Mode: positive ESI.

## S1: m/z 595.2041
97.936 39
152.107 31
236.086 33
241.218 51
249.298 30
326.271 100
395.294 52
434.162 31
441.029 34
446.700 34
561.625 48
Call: Not annotated. RT = 8.8 min

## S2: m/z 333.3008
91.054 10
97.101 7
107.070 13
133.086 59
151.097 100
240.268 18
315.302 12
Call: The ion is C19H41O4+. Class: Organooxygen compounds. Confidence 1.00. RT = 8.9 min.
Assigned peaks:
  151.097: C6H15O4+ loss of C13H26
  107.070: C4H11O3+
  97.101: C7H13+
  91.054: C7H7+

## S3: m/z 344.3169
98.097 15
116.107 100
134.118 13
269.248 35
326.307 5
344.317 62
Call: C20H42NO3+; most likely C20H41NO3 as [M+H]+. No structure assigned. Class: Fatty Acyls. Confidence 0.95. RT = 9.0 min.
Assigned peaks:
  344.317: precursor
  326.307: C20H40NO2+ loss of H2O
  269.248: C17H33O2+ loss of C3H9NO
  134.118: C6H16NO2+
  116.107: C6H14NO+
  98.097: C6H12N+
Possible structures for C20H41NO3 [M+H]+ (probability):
  N,N-bis(2-hydroxypropyl)tetradecanamide, CCCCCCCCCCCCCC(=O)N(CC(C)O)CC(C)O 0.48
  none of these 0.52

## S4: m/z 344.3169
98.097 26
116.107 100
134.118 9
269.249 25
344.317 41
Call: C20H42NO3+; most likely C20H41NO3 as [M+H]+. No structure assigned. Class: Fatty Acyls. Confidence 1.00. RT = 9.1 min.
Assigned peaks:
  344.317: precursor
  269.249: C17H33O2+ loss of C3H9NO
  134.118: C6H16NO2+
  116.107: C6H14NO+
  98.097: C6H12N+
Possible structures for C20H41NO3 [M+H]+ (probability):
  N,N-bis(2-hydroxypropyl)tetradecanamide, CCCCCCCCCCCCCC(=O)N(CC(C)O)CC(C)O 0.26
  none of these 0.74

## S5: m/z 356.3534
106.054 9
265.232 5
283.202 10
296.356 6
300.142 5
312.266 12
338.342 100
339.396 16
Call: The ion is C22H46NO2+. Confidence 0.98. RT = 9.2 min.
Assigned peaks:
  338.342: C22H44NO+ loss of H2O

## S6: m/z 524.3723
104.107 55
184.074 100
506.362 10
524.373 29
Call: LPC 18:0, C26H54NO7P, [M+H]+; lysophosphatidylcholine by its class-specific fragments. RT = 9.4 min.
Assigned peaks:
  524.373: precursor
  506.362: C26H53NO6P+ loss of H2O
  184.074: C5H15NO4P+
  104.107: C5H14NO+

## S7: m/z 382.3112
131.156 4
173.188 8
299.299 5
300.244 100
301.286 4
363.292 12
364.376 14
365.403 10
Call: Unassigned. RT = 9.4 min

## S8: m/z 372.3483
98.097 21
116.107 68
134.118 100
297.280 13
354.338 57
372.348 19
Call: C22H46NO3+; most likely C22H45NO3 as [M+H]+. No structure assigned. Class: Fatty Acyls. Confidence 0.99. RT = 9.6 min.
Assigned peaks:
  372.348: precursor
  354.338: C22H44NO2+ loss of H2O
  297.280: C19H37O2+ loss of C3H9NO
  134.118: C6H16NO2+
  116.107: C6H14NO+
  98.097: C6H12N+
Possible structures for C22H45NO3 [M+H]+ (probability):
  N,N-bis(2-hydroxypropyl)hexadecanamide, CCCCCCCCCCCCCCCC(=O)N(CC(C)O)CC(C)O 0.47
  none of these 0.53

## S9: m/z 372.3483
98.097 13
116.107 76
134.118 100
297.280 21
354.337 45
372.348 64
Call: C22H46NO3+; most likely C22H45NO3 as [M+H]+. No structure assigned. Class: Fatty Acyls. Confidence 0.99. RT = 9.9 min.
Assigned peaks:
  372.348: precursor
  354.337: C22H44NO2+ loss of H2O
  297.280: C19H37O2+ loss of C3H9NO
  134.118: C6H16NO2+
  116.107: C6H14NO+
  98.097: C6H12N+
Possible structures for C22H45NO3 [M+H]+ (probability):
  N,N-bis(2-hydroxypropyl)hexadecanamide, CCCCCCCCCCCCCCCC(=O)N(CC(C)O)CC(C)O 0.47
  none of these 0.53

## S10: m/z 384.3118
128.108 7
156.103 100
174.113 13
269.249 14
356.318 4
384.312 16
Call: The ion is C22H42NO4+. Confidence 0.99. RT = 10.0 min.
Assigned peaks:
  384.312: precursor
  356.318: C21H42NO3+ loss of CO
  269.249: C17H33O2+ loss of C5H9NO2
  174.113: C8H16NO3+
  156.103: C8H14NO2+
  128.108: C7H14NO+

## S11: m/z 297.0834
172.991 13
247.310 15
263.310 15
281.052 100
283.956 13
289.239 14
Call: Not annotated. RT = 10.1 min

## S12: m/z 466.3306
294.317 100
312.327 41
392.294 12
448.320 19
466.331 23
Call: C23H49NO6P+; most likely C23H48NO6P as [M+H]+. No structure assigned. Class: Glycerophospholipids. Confidence 0.98. RT = 10.5 min.
Assigned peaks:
  466.331: precursor
  448.320: C23H47NO5P+ loss of H2O
  392.294: C20H43NO4P+ loss of C3H6O2
  312.327: C20H42NO+ loss of C3H7O5P
  294.317: C20H40N+ loss of C3H9O6P

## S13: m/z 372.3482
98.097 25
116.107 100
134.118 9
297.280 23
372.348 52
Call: C22H46NO3+; most likely C22H45NO3 as [M+H]+. No structure assigned. Class: Fatty Acyls. Confidence 0.96. RT = 11.1 min.
Assigned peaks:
  372.348: precursor
  297.280: C19H37O2+ loss of C3H9NO
  134.118: C6H16NO2+
  116.107: C6H14NO+
  98.097: C6H12N+
Possible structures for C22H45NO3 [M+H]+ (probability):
  N,N-bis(2-hydroxypropyl)hexadecanamide, CCCCCCCCCCCCCCCC(=O)N(CC(C)O)CC(C)O 0.10
  none of these 0.90

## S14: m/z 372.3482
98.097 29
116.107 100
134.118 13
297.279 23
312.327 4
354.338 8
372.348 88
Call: C22H46NO3+; most likely C22H45NO3 as [M+H]+. No structure assigned. Class: Fatty Acyls. Confidence 0.96. RT = 11.3 min.
Assigned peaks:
  372.348: precursor
  354.338: C22H44NO2+ loss of H2O
  312.327: C20H42NO+ loss of C2H4O2
  297.279: C19H37O2+ loss of C3H9NO
  134.118: C6H16NO2+
  116.107: C6H14NO+
  98.097: C6H12N+
Possible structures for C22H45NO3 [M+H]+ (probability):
  N,N-bis(2-hydroxypropyl)hexadecanamide, CCCCCCCCCCCCCCCC(=O)N(CC(C)O)CC(C)O 0.10
  none of these 0.90

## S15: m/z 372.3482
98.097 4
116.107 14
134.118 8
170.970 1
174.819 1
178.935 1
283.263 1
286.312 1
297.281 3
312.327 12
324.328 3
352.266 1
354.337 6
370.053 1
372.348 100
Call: C22H46NO3+; most likely C22H45NO3 as [M+H]+. No structure assigned. Class: Fatty Acyls. Confidence 0.93. RT = 11.5 min.
Assigned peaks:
  372.348: precursor
  354.337: C22H44NO2+ loss of H2O
  312.327: C20H42NO+ loss of C2H4O2
  297.281: C19H37O2+ loss of C3H9NO
  286.312: C18H40NO+ loss of C4H6O2
  134.118: C6H16NO2+
  116.107: C6H14NO+
  98.097: C6H12N+
Possible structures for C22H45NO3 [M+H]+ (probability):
  N,N-bis(2-hydroxypropyl)hexadecanamide, CCCCCCCCCCCCCCCC(=O)N(CC(C)O)CC(C)O 0.10
  none of these 0.90

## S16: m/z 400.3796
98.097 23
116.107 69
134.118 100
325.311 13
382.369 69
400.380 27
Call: C24H50NO3+; most likely C24H49NO3 as [M+H]+. No structure assigned. Class: Fatty Acyls. Confidence 0.99. RT = 11.6 min.
Assigned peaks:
  400.380: precursor
  382.369: C24H48NO2+ loss of H2O
  325.311: C21H41O2+ loss of C3H9NO
  134.118: C6H16NO2+
  116.107: C6H14NO+
  98.097: C6H12N+
Possible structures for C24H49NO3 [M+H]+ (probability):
  N,N-bis(2-hydroxypropyl)octadecanamide, CCCCCCCCCCCCCCCCCC(=O)N(CC(C)O)CC(C)O 0.23
  none of these 0.77

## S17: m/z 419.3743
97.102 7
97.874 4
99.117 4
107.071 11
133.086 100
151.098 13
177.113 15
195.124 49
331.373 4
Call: C24H51O5+; most likely C24H50O5 as [M+H]+. No structure assigned. Class: Organooxygen compounds. Confidence 0.97. RT = 11.6 min.
Assigned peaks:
  195.124: C8H19O5+
  151.098: C6H15O4+
  107.071: C4H11O3+
  99.117: C7H15+
  97.102: C7H13+
Possible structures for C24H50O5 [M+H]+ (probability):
  2-[2-[2-(2-hexadecoxyethoxy)ethoxy]ethoxy]ethanol, CCCCCCCCCCCCCCCCOCCOCCOCCOCCO 0.46
  none of these 0.54

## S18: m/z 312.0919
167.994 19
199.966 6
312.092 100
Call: C15H22NS3+; most likely C15H21NS3 as [M+H]+. No structure assigned. Class: Benzothiazoles. Confidence 0.94. RT = 12.3 min.
Assigned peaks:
  312.092: precursor
  199.966: C7H6NS3+ loss of C8H16
  167.994: C7H6NS2+ loss of C8H16S
Possible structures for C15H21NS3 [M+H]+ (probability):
  2-(octyldisulfanyl)-1,3-benzothiazole, CCCCCCCCSSc1nc2ccccc2s1 0.49
  2-(2-ethylhexyldisulfanyl)-1,3-benzothiazole, CCCCC(CC)CSSc1nc2ccccc2s1 0.03
  none of these 0.48

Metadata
Organism or sample type: Homo sapiens
Instrument: LTQ Orbitrap Velos
Preparation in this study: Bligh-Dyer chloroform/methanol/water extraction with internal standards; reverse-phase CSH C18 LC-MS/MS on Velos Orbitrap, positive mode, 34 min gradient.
Sample metadata: strain: HEK293T; time: 48 h; treatment: GFP plasmid; material: cells
Study: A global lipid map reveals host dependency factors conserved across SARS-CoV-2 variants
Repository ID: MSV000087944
